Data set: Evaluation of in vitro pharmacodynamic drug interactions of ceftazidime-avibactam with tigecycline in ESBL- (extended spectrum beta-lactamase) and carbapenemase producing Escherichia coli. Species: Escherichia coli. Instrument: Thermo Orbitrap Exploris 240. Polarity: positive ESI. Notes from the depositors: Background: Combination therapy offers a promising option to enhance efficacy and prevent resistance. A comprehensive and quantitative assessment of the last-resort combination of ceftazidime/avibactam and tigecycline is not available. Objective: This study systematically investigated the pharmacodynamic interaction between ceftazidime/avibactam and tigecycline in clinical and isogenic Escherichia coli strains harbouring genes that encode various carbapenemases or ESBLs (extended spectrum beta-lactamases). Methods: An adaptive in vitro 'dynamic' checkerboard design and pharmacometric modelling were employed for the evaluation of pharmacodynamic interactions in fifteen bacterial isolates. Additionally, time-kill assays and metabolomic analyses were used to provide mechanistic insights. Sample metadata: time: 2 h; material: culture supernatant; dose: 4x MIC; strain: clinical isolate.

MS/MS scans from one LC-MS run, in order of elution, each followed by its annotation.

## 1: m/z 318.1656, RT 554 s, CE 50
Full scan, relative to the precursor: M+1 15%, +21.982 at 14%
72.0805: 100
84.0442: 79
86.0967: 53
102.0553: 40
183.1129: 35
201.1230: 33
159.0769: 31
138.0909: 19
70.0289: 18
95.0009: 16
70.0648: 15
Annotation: Likely formula C13H23N3O6 ([M+H]+, ion C13H24N3O6+).
Peak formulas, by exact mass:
- 201.1230 = C9H17N2O3+
- 183.1129 = C9H15N2O2+
- 159.0769 = C6H11N2O3+
- 138.0909 = C8H12NO+
- 102.0553 = C4H8NO2+
- 95.0009 = C4HNO2+•
- 86.0967 = C5H12N+
- 84.0442 = C4H6NO+
- 72.0805 = C4H10N+
- 70.0648 = C4H8N+
- 70.0289 = C3H4NO+
Chance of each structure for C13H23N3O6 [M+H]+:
- 0.22 Glu-Val-Ala, CC(NC(=O)C(NC(=O)C(N)CCC(=O)O)C(C)C)C(=O)O
- 0.78 something else

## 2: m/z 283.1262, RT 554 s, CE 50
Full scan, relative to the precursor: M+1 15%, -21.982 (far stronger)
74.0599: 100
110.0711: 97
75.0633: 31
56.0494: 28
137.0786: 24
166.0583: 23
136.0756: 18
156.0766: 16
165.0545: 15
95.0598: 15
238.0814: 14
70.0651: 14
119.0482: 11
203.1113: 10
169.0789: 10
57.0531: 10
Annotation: Ion formula C11H20N2NaO5+; adduct and structure open. Another ion of the same compound would help confirm this.
Peak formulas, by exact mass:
- 165.0545 = C9H9O3+
- 136.0756 = C8H10NO+
- 119.0482 = C8H7O+
- 95.0598 = C5H7N2+
- 74.0599 = C3H8NO+
- 70.0651 = C4H8N+
- 56.0494 = C3H6N+

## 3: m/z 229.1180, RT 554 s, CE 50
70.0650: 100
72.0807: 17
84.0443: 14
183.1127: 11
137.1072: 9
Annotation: Likely formula C10H16N2O4 ([M+H]+, ion C10H17N2O4+). Class: Carboxylic acids and derivatives.
Peak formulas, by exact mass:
- 183.1127 = C9H15N2O2+ (CH2O2 lost)
- 137.1072 = C8H13N2+ (C2H4O4 lost)
- 84.0443 = C4H6NO+
- 72.0807 = C4H10N+
- 70.0650 = C4H8N+

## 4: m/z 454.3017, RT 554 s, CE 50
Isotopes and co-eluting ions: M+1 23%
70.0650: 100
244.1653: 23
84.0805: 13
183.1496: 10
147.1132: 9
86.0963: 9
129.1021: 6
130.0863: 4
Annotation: Likely formula C22H39N5O5 ([M+H]+, ion C22H40N5O5+). Class: Polypeptides.
Peak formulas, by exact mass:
- 244.1653 = C11H22N3O3+
- 183.1496 = C10H19N2O+
- 147.1132 = C6H15N2O2+
- 130.0863 = C6H12NO2+
- 129.1021 = C6H13N2O+
- 86.0963 = C5H12N+
- 84.0805 = C5H10N+
- 70.0650 = C4H8N+
Chance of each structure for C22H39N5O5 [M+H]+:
- 0.20 CCC(C)C(N)C(=O)N1CCCC1C(=O)N1CCCC1C(=O)NC(CCCCN)C(=O)O (in silico)
- 0.80 something else

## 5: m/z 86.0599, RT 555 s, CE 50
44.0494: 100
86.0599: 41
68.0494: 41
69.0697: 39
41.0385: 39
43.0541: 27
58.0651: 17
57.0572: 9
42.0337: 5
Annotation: Likely formula C4H7NO ([M+H]+, ion C4H8NO+).
Peak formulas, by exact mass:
- 86.0599 = precursor
- 68.0494 = C4H6N+ (H2O lost)
- 58.0651 = C3H8N+ (CO lost)
- 44.0494 = C2H6N+ (C2H2O lost)
- 43.0541 = C3H7+ (HNCO lost)
- 42.0337 = C2H4N+ (C2H4O lost)
- 41.0385 = C3H5+ (CH3NO lost)
Chance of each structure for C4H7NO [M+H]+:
- 0.10 pyrrolidin-3-one, O=C1CCNC1
- 0.03 2-methylazetidin-3-one, CC1NCC1=O
- 0.87 something else
